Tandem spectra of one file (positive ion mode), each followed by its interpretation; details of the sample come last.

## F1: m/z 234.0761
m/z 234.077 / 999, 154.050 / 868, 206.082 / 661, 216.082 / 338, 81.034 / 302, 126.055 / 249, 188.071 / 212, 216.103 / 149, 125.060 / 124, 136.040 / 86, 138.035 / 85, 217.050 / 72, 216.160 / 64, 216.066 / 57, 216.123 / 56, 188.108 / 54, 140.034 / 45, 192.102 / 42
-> Ion C12H12NO4+, likely [M+H]+ of C12H11NO4; structure open. Confidence 0.97. Elutes at 493 s.
Peaks: 234.077: C12H12NO4+ precursor; 217.050: C12H9O4+; 216.066: C12H10NO3+; 206.082: C11H12NO3+; 188.071: C11H10NO2+; 154.050: C7H8NO3+; 140.034: C6H6NO3+; 136.040: C7H6NO2+; 126.055: C6H8NO2+; 125.060: C7H9O2+; 81.034: C5H5O+

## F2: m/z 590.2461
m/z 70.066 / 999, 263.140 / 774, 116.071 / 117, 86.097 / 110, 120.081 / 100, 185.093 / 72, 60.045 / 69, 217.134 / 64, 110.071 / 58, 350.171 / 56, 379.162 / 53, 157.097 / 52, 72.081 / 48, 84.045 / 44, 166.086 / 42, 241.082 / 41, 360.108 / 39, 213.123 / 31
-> Ion C27H36N5O10+, likely [M+H]+ of C27H35N5O10; structure open. Confidence 0.91. Elutes at 493 s.
Peaks: 263.140: C14H19N2O3+; 241.082: C10H13N2O5+; 217.134: C13H17N2O+; 185.093: C8H13N2O3+; 166.086: C9H12NO2+; 157.097: C7H13N2O2+; 120.081: C8H10N+; 116.071: C5H10NO2+; 110.071: C5H8N3+; 86.097: C5H12N+; 84.045: C4H6NO+; 72.081: C4H10N+; 70.066: C4H8N+; 60.045: C2H6NO+
Chance of each structure for C27H35N5O10 [M+H]+: 10% O=C(O)CCC(NC(=O)C1CCC(=O)N1)C(=O)NC(CO)C(=O)N1CCCC1C(=O)NC(Cc1ccccc1)C(=O)O (in silico); 90% none of these

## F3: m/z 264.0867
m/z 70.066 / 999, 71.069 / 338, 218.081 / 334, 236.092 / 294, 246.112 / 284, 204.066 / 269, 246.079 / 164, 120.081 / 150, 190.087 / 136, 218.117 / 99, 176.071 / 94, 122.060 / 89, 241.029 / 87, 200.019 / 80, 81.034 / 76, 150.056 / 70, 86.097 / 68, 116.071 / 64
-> Composition C13H14NO5+; not identified further. Confidence 1.00. Elutes at 493 s.
Peaks: 236.092: C12H14NO4+; 218.081: C12H12NO3+; 204.066: C11H10NO3+; 190.087: C11H12NO2+; 176.071: C10H10NO2+; 150.056: C8H8NO2+; 122.060: C7H8NO+; 120.081: C8H10N+; 116.071: C5H10NO2+; 81.034: C5H5O+; 70.066: C4H8N+

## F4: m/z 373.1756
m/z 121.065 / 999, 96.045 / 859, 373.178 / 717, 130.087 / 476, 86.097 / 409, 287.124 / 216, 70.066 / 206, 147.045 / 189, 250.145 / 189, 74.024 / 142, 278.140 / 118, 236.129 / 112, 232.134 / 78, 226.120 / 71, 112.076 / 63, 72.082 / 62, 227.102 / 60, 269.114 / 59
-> Best ion formula, uncertain: C20H25N2O5+. Confidence 0.82. Elutes at 493 s.
Peaks: 373.178: C20H25N2O5+ precursor; 278.140: C15H20NO4+; 269.114: C12H17N2O5+; 250.145: C14H20NO3+; 236.129: C13H18NO3+; 232.134: C14H18NO2+; 147.045: C9H7O2+; 130.087: C6H12NO2+; 121.065: C8H9O+; 112.076: C6H10NO+; 96.045: C5H6NO+; 86.097: C5H12N+; 74.024: C2H4NO2+; 72.082: C4H10N+; 70.066: C4H8N+

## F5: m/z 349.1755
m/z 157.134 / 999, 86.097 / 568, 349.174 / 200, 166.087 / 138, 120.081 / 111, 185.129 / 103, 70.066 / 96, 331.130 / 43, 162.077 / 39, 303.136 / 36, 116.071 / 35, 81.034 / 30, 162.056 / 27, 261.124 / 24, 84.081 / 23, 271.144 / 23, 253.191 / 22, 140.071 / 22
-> Ion C18H25N2O5+, likely [M+H]+ of C18H24N2O5; structure open. Confidence 0.78. Elutes at 494 s.
Peaks: 349.174: C18H25N2O5+ precursor; 185.129: C9H17N2O2+; 166.087: C9H12NO2+; 157.134: C8H17N2O+; 120.081: C8H10N+; 86.097: C5H12N+; 70.066: C4H8N+

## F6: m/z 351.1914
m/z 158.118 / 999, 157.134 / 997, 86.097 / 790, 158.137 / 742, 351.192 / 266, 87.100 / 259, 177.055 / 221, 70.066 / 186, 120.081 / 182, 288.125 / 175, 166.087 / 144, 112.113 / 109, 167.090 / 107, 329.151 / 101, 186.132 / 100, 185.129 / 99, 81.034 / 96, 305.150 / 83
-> Ion C18H27N2O5+, likely [M+H]+ of C18H26N2O5; structure open. Confidence 0.96. Elutes at 495 s.
Peaks: 351.192: C18H27N2O5+ precursor; 305.150: C16H21N2O4+; 288.125: C16H18NO4+; 185.129: C9H17N2O2+; 177.055: C10H9O3+; 166.087: C9H12NO2+; 158.118: C8H16NO2+; 157.134: C8H17N2O+; 120.081: C8H10N+; 112.113: C7H14N+; 86.097: C5H12N+; 81.034: C5H5O+; 70.066: C4H8N+
Chance of each structure for C18H26N2O5 [M+H]+: 19% CC(C)CC(NC(C)C(=O)NC(Cc1ccccc1)C(=O)O)C(=O)O; 6% CC(C)CC(NC(C)C(=O)O)C(=O)NC(Cc1ccccc1)C(=O)O; 75% none of these

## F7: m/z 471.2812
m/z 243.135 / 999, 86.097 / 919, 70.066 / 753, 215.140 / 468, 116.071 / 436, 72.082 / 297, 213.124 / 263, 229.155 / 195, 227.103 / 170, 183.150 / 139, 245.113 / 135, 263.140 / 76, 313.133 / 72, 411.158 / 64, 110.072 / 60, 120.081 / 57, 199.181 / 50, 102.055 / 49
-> Ion C22H39N4O7+, likely [M+H]+ of C22H38N4O7; structure open. Confidence 0.96. Elutes at 495 s.
Peaks: 263.140: C14H19N2O3+; 243.135: C11H19N2O4+; 229.155: C11H21N2O3+; 227.103: C10H15N2O4+; 215.140: C10H19N2O3+; 213.124: C10H17N2O3+; 199.181: C11H23N2O+; 183.150: C10H19N2O+; 120.081: C8H10N+; 116.071: C5H10NO2+; 110.072: C5H8N3+; 102.055: C4H8NO2+; 86.097: C5H12N+; 72.082: C4H10N+; 70.066: C4H8N+

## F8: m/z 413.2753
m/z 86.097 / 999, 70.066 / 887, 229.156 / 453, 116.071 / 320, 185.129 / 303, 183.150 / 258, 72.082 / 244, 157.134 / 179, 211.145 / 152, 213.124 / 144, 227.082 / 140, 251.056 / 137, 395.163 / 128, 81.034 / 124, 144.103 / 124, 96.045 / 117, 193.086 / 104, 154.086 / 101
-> Ion C20H37N4O5+, likely [M+H]+ of C20H36N4O5; structure open. Likely class: Polypeptides. Confidence 0.94. Elutes at 495 s.
Peaks: 229.156: C11H21N2O3+; 227.082: C13H11N2O2+; 213.124: C10H17N2O3+; 211.145: C11H19N2O2+; 193.086: C11H13O3+; 185.129: C9H17N2O2+; 183.150: C10H19N2O+; 157.134: C8H17N2O+; 154.086: C8H12NO2+; 144.103: C7H14NO2+; 116.071: C5H10NO2+; 96.045: C5H6NO+; 86.097: C5H12N+; 81.034: C5H5O+; 72.082: C4H10N+; 70.066: C4H8N+

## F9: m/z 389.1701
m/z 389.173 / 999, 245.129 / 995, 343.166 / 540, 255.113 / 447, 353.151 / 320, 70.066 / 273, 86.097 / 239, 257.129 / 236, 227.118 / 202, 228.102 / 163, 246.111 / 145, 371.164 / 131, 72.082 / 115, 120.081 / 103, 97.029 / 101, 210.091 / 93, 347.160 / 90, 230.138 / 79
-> Formula only (level 4): C20H24N2O6, [M+H]+. Elutes at 496 s.
Peaks: 389.173: C20H25N2O6+ precursor; 353.151: C20H21N2O4+; 343.166: C19H23N2O4+; 257.129: C15H17N2O2+; 255.113: C15H15N2O2+; 245.129: C14H17N2O2+; 228.102: C14H14NO2+; 227.118: C14H15N2O+; 120.081: C8H10N+; 97.029: C5H5O2+; 86.097: C5H12N+; 72.082: C4H10N+; 70.066: C4H8N+

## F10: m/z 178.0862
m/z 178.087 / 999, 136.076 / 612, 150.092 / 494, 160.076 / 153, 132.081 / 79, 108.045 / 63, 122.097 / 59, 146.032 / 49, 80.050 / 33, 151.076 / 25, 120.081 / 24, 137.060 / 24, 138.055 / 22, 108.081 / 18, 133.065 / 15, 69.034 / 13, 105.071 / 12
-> Composition C10H12NO2+; not identified further. Confidence 0.99. Elutes at 496 s.
Peaks: 178.087: C10H12NO2+ precursor; 160.076: C10H10NO+; 151.076: C9H11O2+; 150.092: C9H12NO+; 136.076: C8H10NO+; 132.081: C9H10N+; 122.097: C8H12N+; 108.045: C6H6NO+; 80.050: C5H6N+

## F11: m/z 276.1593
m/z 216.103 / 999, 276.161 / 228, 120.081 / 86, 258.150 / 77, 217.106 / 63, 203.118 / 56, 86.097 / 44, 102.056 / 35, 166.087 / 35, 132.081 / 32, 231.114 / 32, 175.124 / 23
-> Ion C16H22NO3+, likely [M+H]+ of C16H21NO3; structure open. Confidence 0.74. Elutes at 497 s.
Peaks: 276.161: C16H22NO3+ precursor; 258.150: C16H20NO2+; 216.103: C13H14NO2+; 120.081: C8H10N+; 86.097: C5H12N+

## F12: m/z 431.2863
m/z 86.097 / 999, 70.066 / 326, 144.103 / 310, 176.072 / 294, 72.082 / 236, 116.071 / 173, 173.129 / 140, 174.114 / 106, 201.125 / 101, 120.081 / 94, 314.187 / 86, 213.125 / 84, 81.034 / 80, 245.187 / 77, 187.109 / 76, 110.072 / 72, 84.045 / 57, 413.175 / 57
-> Composition C20H39N4O6+; not identified further. Another ion of the same compound would help confirm this. Confidence 0.90. Elutes at 498 s.
Peaks: 314.187: C18H24N3O2+; 245.187: C12H25N2O3+; 213.125: C10H17N2O3+; 201.125: C9H17N2O3+; 187.109: C8H15N2O3+; 176.072: C10H10NO2+; 174.114: C8H16NO3+; 173.129: C8H17N2O2+; 144.103: C7H14NO2+; 120.081: C8H10N+; 116.071: C5H10NO2+; 110.072: C5H8N3+; 86.097: C5H12N+; 84.045: C4H6NO+; 81.034: C5H5O+; 72.082: C4H10N+; 70.066: C4H8N+

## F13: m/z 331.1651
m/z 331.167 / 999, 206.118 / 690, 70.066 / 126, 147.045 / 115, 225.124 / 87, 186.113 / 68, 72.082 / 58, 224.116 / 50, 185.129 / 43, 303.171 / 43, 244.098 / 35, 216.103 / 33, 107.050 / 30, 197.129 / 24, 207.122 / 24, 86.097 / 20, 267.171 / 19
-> Ion C18H23N2O4+, likely [M+H]+ of C18H22N2O4; structure open. Confidence 0.85. Elutes at 499 s.
Peaks: 331.167: C18H23N2O4+ precursor; 303.171: C17H23N2O3+; 244.098: C14H14NO3+; 225.124: C11H17N2O3+; 216.103: C13H14NO2+; 206.118: C12H16NO2+; 186.113: C9H16NO3+; 185.129: C9H17N2O2+; 147.045: C9H7O2+; 107.050: C7H7O+; 72.082: C4H10N+; 70.066: C4H8N+

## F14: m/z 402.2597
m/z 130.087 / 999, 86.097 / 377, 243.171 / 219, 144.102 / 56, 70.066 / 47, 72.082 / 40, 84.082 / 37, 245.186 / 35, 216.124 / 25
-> Ion C19H36N3O6+, likely [M+H]+ of C19H35N3O6; structure open. Confidence 0.95. Elutes at 499 s.
Peaks: 243.171: C12H23N2O3+; 144.102: C7H14NO2+; 130.087: C6H12NO2+; 86.097: C5H12N+; 70.066: C4H8N+

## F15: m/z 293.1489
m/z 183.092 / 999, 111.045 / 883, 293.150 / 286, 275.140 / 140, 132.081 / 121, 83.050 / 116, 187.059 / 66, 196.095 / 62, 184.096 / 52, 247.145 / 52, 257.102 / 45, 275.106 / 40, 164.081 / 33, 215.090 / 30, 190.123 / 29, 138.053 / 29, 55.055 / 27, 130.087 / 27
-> Best ion formula, uncertain: C15H21N2O4+. Possibly formed in the source. Confidence 0.81. Elutes at 502 s.
Peaks: 293.150: C15H21N2O4+ precursor; 275.140: C15H19N2O3+; 247.145: C14H19N2O2+; 183.092: C12H11N2+; 132.081: C9H10N+; 111.045: C6H7O2+; 83.050: C5H7O+

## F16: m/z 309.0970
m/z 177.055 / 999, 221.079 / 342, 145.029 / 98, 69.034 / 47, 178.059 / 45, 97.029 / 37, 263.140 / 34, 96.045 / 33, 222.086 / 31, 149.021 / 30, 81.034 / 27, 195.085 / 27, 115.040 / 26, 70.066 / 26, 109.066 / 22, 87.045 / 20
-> Composition C15H17O7+; not identified further. Confidence 0.95. Elutes at 502 s.
Peaks: 177.055: C10H9O3+; 145.029: C9H5O2+; 69.034: C4H5O+

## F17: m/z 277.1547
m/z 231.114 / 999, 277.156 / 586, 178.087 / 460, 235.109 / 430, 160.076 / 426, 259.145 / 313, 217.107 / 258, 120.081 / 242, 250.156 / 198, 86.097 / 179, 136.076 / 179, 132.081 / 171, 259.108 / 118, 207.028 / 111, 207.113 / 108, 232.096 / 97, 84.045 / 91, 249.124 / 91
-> Best ion formula, uncertain: C15H21N2O3+. Confidence 0.81. Elutes at 502 s.
Peaks: 277.156: C15H21N2O3+ precursor; 259.145: C15H19N2O2+; 249.124: C13H17N2O3+; 235.109: C12H15N2O3+; 231.114: C13H15N2O2+; 207.113: C11H15N2O2+; 178.087: C10H12NO2+; 160.076: C10H10NO+; 136.076: C8H10NO+; 132.081: C9H10N+; 120.081: C8H10N+; 86.097: C5H12N+; 84.045: C4H6NO+

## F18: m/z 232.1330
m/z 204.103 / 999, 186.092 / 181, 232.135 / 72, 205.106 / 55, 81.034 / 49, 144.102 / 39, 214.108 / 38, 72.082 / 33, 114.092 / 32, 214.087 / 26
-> Composition C14H18NO2+; not identified further. Confidence 0.99. Elutes at 502 s.
Peaks: 232.135: C14H18NO2+ precursor; 204.103: C12H14NO2+; 186.092: C12H12NO+; 81.034: C5H5O+

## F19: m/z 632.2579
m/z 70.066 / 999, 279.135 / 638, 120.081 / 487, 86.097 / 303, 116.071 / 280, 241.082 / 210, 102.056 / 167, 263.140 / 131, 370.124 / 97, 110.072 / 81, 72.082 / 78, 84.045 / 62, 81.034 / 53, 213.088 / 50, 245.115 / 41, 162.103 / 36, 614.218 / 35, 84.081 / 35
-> Ion C29H38N5O11+, likely [M+H]+ of C29H37N5O11; structure open. Confidence 0.92. Elutes at 503 s.
Peaks: 279.135: C14H19N2O4+; 263.140: C14H19N2O3+; 245.115: C10H17N2O5+; 241.082: C10H13N2O5+; 213.088: C9H13N2O4+; 120.081: C8H10N+; 116.071: C5H10NO2+; 110.072: C5H8N3+; 102.056: C4H8NO2+; 86.097: C5H12N+; 84.045: C4H6NO+; 81.034: C5H5O+; 72.082: C4H10N+; 70.066: C4H8N+

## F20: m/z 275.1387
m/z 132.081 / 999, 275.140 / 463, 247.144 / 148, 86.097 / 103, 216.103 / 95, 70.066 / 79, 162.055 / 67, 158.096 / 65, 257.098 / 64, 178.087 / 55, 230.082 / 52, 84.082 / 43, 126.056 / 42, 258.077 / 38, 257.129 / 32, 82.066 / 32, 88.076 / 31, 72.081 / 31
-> Composition C15H19N2O3+; not identified further. Confidence 1.00. Elutes at 504 s.
Peaks: 275.140: C15H19N2O3+ precursor; 247.144: C14H19N2O2+; 230.082: C13H12NO3+; 216.103: C13H14NO2+; 178.087: C10H12NO2+; 162.055: C9H8NO2+; 158.096: C11H12N+; 132.081: C9H10N+; 126.056: C6H8NO2+; 86.097: C5H12N+; 84.082: C5H10N+; 70.066: C4H8N+

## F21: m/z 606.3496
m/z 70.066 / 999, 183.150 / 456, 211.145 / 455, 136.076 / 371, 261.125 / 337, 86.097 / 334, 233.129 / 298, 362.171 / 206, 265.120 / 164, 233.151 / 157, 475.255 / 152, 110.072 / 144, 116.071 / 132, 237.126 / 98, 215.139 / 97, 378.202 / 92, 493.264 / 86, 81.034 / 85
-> Ion C30H48N5O8+, likely [M+H]+ of C30H47N5O8; structure open. Likely class: Polypeptides. Confidence 0.99. Elutes at 504 s.
Peaks: 362.171: C18H24N3O5+; 265.120: C13H17N2O4+; 261.125: C14H17N2O3+; 233.151: C10H21N2O4+; 233.129: C13H17N2O2+; 215.139: C10H19N2O3+; 211.145: C11H19N2O2+; 183.150: C10H19N2O+; 136.076: C8H10NO+; 116.071: C5H10NO2+; 110.072: C5H8N3+; 86.097: C5H12N+; 81.034: C5H5O+; 70.066: C4H8N+

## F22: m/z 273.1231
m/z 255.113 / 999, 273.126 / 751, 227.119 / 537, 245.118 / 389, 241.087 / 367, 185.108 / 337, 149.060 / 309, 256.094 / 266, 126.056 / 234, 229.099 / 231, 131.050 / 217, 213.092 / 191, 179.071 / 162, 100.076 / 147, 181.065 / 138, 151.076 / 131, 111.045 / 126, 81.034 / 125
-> Composition C15H17N2O3+; not identified further. Confidence 0.99. Elutes at 504 s.
Peaks: 273.126: C15H17N2O3+ precursor; 255.113: C15H15N2O2+; 229.099: C13H13N2O2+; 227.119: C14H15N2O+; 213.092: C14H13O2+; 185.108: C12H13N2+; 181.065: C13H9O+; 179.071: C10H11O3+; 151.076: C9H11O2+; 149.060: C9H9O2+; 131.050: C9H7O+; 126.056: C6H8NO2+; 111.045: C6H7O2+; 100.076: C5H10NO+; 81.034: C5H5O+

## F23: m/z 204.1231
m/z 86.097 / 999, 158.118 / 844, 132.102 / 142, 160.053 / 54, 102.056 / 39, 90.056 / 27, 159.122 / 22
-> Composition C9H18NO4+; not identified further. Likely class: Carboxylic acids and derivatives. Confidence 1.00. Elutes at 505 s.
Peaks: 158.118: C8H16NO2+; 132.102: C6H14NO2+; 86.097: C5H12N+

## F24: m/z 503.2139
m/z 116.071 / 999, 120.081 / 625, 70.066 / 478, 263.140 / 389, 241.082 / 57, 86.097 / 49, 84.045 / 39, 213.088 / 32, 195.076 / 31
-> Composition C24H31N4O8+; not identified further. Likely class: Polypeptides. Confidence 0.99. Elutes at 505 s.
Peaks: 263.140: C14H19N2O3+; 241.082: C10H13N2O5+; 120.081: C8H10N+; 116.071: C5H10NO2+; 86.097: C5H12N+; 70.066: C4H8N+

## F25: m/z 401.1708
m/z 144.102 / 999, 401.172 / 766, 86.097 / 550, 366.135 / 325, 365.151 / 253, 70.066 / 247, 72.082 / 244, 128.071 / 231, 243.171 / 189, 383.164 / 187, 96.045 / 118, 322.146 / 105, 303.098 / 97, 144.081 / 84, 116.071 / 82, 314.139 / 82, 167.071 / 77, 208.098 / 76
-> Ion C21H25N2O6+, likely [M+H]+ of C21H24N2O6; structure open. Confidence 0.73. Elutes at 505 s.
Peaks: 401.172: C21H25N2O6+ precursor; 366.135: C21H20NO5+; 365.151: C21H21N2O4+; 322.146: C20H20NO3+; 303.098: C15H15N2O5+; 208.098: C11H14NO3+; 167.071: C9H11O3+; 144.102: C7H14NO2+; 144.081: C10H10N+; 128.071: C6H10NO2+; 116.071: C5H10NO2+; 96.045: C5H6NO+; 86.097: C5H12N+; 72.082: C4H10N+; 70.066: C4H8N+

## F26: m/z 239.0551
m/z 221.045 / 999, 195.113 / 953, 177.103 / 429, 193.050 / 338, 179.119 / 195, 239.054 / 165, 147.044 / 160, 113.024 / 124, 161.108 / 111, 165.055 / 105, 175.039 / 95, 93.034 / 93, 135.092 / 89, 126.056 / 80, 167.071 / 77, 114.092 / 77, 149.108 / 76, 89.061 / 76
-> Ion C11H11O6+, likely [M+H]+ of C11H10O6; structure open. Confidence 0.95. Elutes at 506 s.
Peaks: 239.054: C11H11O6+ precursor; 221.045: C11H9O5+; 193.050: C10H9O4+; 175.039: C10H7O3+; 167.071: C9H11O3+; 165.055: C9H9O3+; 147.044: C9H7O2+; 113.024: C5H5O3+; 93.034: C6H5O+

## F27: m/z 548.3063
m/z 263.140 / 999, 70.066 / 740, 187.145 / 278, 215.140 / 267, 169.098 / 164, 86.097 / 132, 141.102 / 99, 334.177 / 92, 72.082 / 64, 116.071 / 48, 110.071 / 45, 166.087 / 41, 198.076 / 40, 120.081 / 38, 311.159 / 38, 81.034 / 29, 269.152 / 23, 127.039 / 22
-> Ion C27H42N5O7+, likely [M+H]+ of C27H41N5O7; structure open. Likely class: Polypeptides. Confidence 0.99. Elutes at 506 s.
Peaks: 334.177: C17H24N3O4+; 263.140: C14H19N2O3+; 215.140: C10H19N2O3+; 187.145: C9H19N2O2+; 169.098: C8H13N2O2+; 166.087: C9H12NO2+; 141.102: C7H13N2O+; 116.071: C5H10NO2+; 110.071: C5H8N3+; 86.097: C5H12N+; 72.082: C4H10N+; 70.066: C4H8N+
Chance of each structure for C27H41N5O7 [M+H]+: 5% CCC(C)C(NC(=O)C(N)C(C)O)C(=O)NC(C)C(=O)N1CCCC1C(=O)NC(Cc1ccccc1)C(=O)O (in silico); 5% CC(C)CC(NC(=O)C(N)C(C)O)C(=O)NC(C)C(=O)N1CCCC1C(=O)NC(Cc1ccccc1)C(=O)O (in silico); 90% none of these

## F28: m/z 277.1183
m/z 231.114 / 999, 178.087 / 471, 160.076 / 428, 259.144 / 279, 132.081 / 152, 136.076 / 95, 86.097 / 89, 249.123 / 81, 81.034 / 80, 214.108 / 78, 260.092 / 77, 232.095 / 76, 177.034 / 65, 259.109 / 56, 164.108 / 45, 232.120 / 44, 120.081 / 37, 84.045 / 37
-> Ion C14H17N2O4+, likely [M+H]+ of C14H16N2O4; structure open. Confidence 0.85. Elutes at 506 s.
Peaks: 259.109: C14H15N2O3+; 231.114: C13H15N2O2+; 178.087: C10H12NO2+; 164.108: C10H14NO+; 160.076: C10H10NO+; 136.076: C8H10NO+; 132.081: C9H10N+; 86.097: C5H12N+; 81.034: C5H5O+

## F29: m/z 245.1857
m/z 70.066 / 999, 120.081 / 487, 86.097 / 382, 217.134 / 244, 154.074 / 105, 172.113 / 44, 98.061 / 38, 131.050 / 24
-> Ion C12H25N2O3+, likely [M+H]+ of C12H24N2O3; structure open. Likely class: Carboxylic acids and derivatives. Confidence 0.96. Elutes at 507 s.
Peaks: 120.081: C8H10N+; 86.097: C5H12N+; 70.066: C4H8N+
Chance of each structure for C12H24N2O3 [M+H]+: 8% Isoleucylisoleucine, CCC(C)C(N)C(=O)NC(C(=O)O)C(C)CC; 6% H-Leu-Ile-OH, CCC(C)C(NC(=O)C(N)CC(C)C)C(=O)O; 5% Leucylleucine, CC(C)CC(N)C(=O)NC(CC(C)C)C(=O)O; 4% H-Ile-Leu-OH, CCC(C)C(N)C(=O)NC(CC(C)C)C(=O)O; 77% none of these

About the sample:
Source given for the study: cereal vinegar sediment (food)
Instrument: Q Exactive HF-X
Study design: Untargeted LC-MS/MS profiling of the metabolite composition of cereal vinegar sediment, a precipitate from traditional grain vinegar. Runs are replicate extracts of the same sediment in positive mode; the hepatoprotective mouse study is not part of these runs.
Material: cereal vinegar sediment
Method: positive mode, HSS T3, Q Exactive HF-X
Extract: 80% methanol
Study: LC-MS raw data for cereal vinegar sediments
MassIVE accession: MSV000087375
